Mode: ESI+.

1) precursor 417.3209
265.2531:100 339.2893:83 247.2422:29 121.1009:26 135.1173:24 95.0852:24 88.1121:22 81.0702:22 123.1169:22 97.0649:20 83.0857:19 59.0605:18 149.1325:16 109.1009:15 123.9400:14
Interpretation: Fragment formulas: 339.2893 C21H39O3+, 265.2531 C18H33O+. Likely formula C23H44O6 ([M+H]+, ion C23H45O6+). Estimated probability 0.96. RT = 3.4 min Energy setting: 30.

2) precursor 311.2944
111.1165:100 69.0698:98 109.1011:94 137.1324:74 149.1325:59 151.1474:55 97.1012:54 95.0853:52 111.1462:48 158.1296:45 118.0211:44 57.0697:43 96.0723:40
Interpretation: Fragments: 151.1474 C11H19+, 149.1325 C11H17+, 137.1324 C10H17+, 111.1165 C8H15+, 109.1011 C8H13+, 69.0698 C5H9+. The ion is C20H39O2+. Estimated probability 0.98. RT = 3.4 min Energy setting: 30.

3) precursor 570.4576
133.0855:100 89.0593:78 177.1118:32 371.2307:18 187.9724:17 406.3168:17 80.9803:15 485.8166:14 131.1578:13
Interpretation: Assigned ions: 177.1118 C8H17O4+, 133.0855 C6H13O3+, 89.0593 C4H9O2+. Likely formula C29H60O9 ([M+NH4]+, ion C29H64NO9+). Likely class: Organooxygen compounds. Estimated probability 0.92. RT = 3.4 min Energy setting: 30.
Chance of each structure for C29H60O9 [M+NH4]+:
CCCCCCCCCCCC(C)OCCOCCOCCOCCOCCOCCOCCOCCO 0.26
CCCCCCCCCCCCCOCCOCCOCCOCCOCCOCCOCCOCCO 0.14
CCCCCCCCCCC(CC)OCCOCCOCCOCCOCCOCCOCCOCCO (in silico) 0.04
CCCCCCC(CCCCCC)OCCOCCOCCOCCOCCOCCOCCOCCO (in silico) 0.03
other 0.53

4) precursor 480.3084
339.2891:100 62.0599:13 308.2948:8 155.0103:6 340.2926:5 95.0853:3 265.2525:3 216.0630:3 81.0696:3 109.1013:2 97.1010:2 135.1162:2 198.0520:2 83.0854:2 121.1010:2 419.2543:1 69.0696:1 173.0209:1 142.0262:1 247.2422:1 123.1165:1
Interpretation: Fragment formulas: 339.2891 C21H39O3+, 308.2948 C20H38NO+, 155.0103 C3H8O5P+, 62.0599 C2H8NO+. Fragments are those of a lysophosphatidylethanolamine. Mass fits LPE 18:1, C23H46NO7P, as [M+H]+. RT = 3.4 min Energy setting: 30.

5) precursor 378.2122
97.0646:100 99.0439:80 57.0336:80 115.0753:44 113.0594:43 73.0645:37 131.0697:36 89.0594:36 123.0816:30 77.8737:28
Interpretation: Peaks explained: 115.0753 C6H11O2+, 99.0439 C5H7O2+, 97.0646 C6H9O+, 57.0336 C3H5O+. The ion is C17H32NO8+. Estimated probability 0.98. RT = 3.4 min Energy setting: 30.

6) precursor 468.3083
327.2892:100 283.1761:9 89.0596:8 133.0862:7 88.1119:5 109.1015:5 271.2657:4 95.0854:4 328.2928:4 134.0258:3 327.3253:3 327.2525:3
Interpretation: Fragments: 327.2892 C20H39O3+, 89.0596 C4H9O2+. The ion is C22H47NO7P+. Likely class: Glycerophospholipids. Estimated probability 0.99. RT = 3.4 min Energy setting: 30.

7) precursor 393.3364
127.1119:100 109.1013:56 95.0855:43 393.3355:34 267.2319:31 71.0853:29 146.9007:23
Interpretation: Assigned ions: 267.2319 C17H31O2+, 127.1119 C8H15O+, 109.1013 C8H13+, 95.0855 C7H11+. Tentative composition C25H45O3+. Estimated probability 0.90. RT = 3.4 min Energy setting: 30.

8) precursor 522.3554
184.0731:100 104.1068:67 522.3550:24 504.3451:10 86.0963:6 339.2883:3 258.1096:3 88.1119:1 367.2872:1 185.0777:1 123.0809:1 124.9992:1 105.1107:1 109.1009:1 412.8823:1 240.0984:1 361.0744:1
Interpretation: Fragments: 184.0731 C5H15NO4P+, 104.1068 C5H14NO+. lysophosphatidylcholine; LPC 18:1; C26H52NO7P; [M+H]+. RT = 3.5 min Energy setting: 30.

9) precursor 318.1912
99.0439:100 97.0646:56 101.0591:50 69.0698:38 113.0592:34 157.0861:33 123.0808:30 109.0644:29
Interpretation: Assigned ions: 157.0861 C8H13O3+, 113.0592 C6H9O2+, 101.0591 C5H9O2+, 99.0439 C5H7O2+, 97.0646 C6H9O+, 69.0698 C5H9+. Tentative composition C15H28NO6+. Estimated probability 0.87. RT = 3.5 min Energy setting: 30.

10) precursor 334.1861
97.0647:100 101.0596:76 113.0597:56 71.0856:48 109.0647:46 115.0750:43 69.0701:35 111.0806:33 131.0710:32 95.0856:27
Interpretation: Assigned ions: 113.0597 C6H9O2+, 101.0596 C5H9O2+, 97.0647 C6H9O+, 71.0856 C5H11+. The ion is C15H28NO7+. Estimated probability 0.97. RT = 3.5 min Energy setting: 30.

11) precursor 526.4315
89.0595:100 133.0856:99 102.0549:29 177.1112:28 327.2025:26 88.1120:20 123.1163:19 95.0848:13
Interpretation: Fragment formulas: 123.1163 C9H15+, 95.0848 C7H11+. The ion is C27H60NO8+. Likely class: Organooxygen compounds. Estimated probability 0.99. RT = 3.5 min Energy setting: 30.

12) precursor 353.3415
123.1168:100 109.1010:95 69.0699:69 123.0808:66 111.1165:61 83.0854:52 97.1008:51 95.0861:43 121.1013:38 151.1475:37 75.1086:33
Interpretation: Peaks explained: 123.1168 C9H15+, 123.0808 C8H11O+, 111.1165 C8H15+, 109.1010 C8H13+, 83.0854 C6H11+, 69.0699 C5H9+. The ion is C23H45O2+. Estimated probability 0.99. RT = 3.5 min Energy setting: 30.

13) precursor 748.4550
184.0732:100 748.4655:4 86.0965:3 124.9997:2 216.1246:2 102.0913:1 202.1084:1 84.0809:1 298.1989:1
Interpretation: No annotation. RT = 3.5 min Energy setting: 30.

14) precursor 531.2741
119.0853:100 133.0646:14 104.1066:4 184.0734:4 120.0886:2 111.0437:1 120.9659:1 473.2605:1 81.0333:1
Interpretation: Unassigned. RT = 3.5 min Energy setting: 30.

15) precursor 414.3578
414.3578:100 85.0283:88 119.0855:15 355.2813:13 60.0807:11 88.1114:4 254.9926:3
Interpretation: Peaks explained: 119.0855 C9H11+, 88.1114 C5H14N+, 85.0283 C4H5O2+, 60.0807 C3H10N+. The ion is C24H48NO4+. Estimated probability 1.00. RT = 3.5 min Energy setting: 30.

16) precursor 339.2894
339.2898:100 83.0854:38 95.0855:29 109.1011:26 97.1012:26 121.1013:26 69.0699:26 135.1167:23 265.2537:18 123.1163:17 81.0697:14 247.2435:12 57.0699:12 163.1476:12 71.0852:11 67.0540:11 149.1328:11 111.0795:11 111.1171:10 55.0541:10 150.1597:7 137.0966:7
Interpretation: Main product ions: 109.1011 C8H13+, 97.1012 C7H13+, 95.0855 C7H11+, 83.0854 C6H11+. The ion is C21H39O3+. Likely class: Glycerolipids. May be an in-source fragment. Estimated probability 1.00. RT = 3.5 min Energy setting: 30.

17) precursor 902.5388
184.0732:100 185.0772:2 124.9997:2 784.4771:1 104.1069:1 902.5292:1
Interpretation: Unassigned. RT = 3.5 min Energy setting: 30.

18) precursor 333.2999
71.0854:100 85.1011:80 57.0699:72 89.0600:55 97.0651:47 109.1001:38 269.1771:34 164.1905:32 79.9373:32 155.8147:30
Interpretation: Main product ions: 97.0651 C6H9O+, 85.1011 C6H13+, 71.0854 C5H11+, 57.0699 C4H9+. Likely formula C19H40O4 ([M+H]+, ion C19H41O4+). Estimated probability 0.93. RT = 3.5 min Energy setting: 30.
Chance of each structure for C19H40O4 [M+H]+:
2-[2-(2-tridecoxyethoxy)ethoxy]ethanol, CCCCCCCCCCCCCOCCOCCOCCO 0.45
other 0.55

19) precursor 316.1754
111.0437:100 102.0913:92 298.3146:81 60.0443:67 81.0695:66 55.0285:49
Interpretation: The ion is C15H26NO6+. Another ion of the same compound would help confirm this. Estimated probability 0.93. RT = 3.5 min Energy setting: 30.

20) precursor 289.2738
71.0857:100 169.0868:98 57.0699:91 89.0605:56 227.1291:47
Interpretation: Peaks explained: 71.0857 C5H11+, 57.0699 C4H9+. The ion is C17H37O3+. Estimated probability 0.95. RT = 3.5 min Energy setting: 30.

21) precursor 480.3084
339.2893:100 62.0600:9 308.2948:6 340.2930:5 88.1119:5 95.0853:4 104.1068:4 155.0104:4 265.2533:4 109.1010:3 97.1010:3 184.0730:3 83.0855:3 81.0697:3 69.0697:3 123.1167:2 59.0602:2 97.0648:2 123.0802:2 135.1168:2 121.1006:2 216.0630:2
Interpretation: Assigned ions: 339.2893 C21H39O3+, 308.2948 C20H38NO+, 62.0600 C2H8NO+. [M+H]+ of LPE 18:1, C23H46NO7P (rule-based lipid annotation). RT = 3.5 min Energy setting: 30.

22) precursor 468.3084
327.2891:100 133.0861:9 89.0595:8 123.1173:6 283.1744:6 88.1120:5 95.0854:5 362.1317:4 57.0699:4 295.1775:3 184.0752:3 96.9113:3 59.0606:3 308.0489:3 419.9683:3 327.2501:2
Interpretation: Main product ions: 327.2891 C20H39O3+, 133.0861 C6H13O3+, 123.1173 C9H15+, 95.0854 C7H11+, 89.0595 C4H9O2+, 88.1120 C5H14N+. Lipid: LPE 17:0 (C22H46NO7P, [M+H]+). RT = 3.5 min Energy setting: 30.

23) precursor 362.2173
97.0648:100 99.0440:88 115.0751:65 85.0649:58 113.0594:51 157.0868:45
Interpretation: Peaks explained: 115.0751 C6H11O2+, 99.0440 C5H7O2+, 97.0648 C6H9O+, 85.0649 C5H9O+. The ion is C17H32NO7+. Estimated probability 0.97. RT = 3.5 min Energy setting: 30.
Chance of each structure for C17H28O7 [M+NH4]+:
[6-oxo-6-(2-prop-2-enoyloxyethoxy)hexyl] 6-hydroxyhexanoate, C=CC(=O)OCCOC(=O)CCCCCOC(=O)CCCCCO 0.11
C=CC(=O)OCCCOC(C1COC(C)(C)O1)C1COC(C)(C)O1 0.04
other 0.85

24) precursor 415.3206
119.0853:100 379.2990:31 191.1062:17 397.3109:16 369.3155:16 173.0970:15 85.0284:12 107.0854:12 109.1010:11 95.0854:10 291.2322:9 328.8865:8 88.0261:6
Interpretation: Assigned ions: 379.2990 C27H39O+, 191.1062 C12H15O2+, 119.0853 C9H11+. The ion is C27H43O3+. Likely class: Steroids and steroid derivatives. Estimated probability 0.99. RT = 3.5 min Energy setting: 30.

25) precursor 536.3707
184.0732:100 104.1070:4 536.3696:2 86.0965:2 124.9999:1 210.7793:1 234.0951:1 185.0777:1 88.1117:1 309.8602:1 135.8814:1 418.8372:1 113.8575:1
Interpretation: Main product ions: 184.0732 C5H15NO4P+, 104.1070 C5H14NO+. Fragments are those of a lysophosphatidylcholine. Mass fits LPC 19:1, C27H54NO7P, as [M+H]+. RT = 3.5 min Energy setting: 30.

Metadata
Organism: Caenorhabditis elegans
MS platform: Thermo Orbitrap ID-X Tribrid
Time: day 1 adult
Medium: NGM plates with OP50, 51 mM NaCl
Method: positive mode lipidomics, C18
Genotype: wild type
Material: whole worms (day 1 adults)
This injection: sample source: C.Elegans tissue
Title: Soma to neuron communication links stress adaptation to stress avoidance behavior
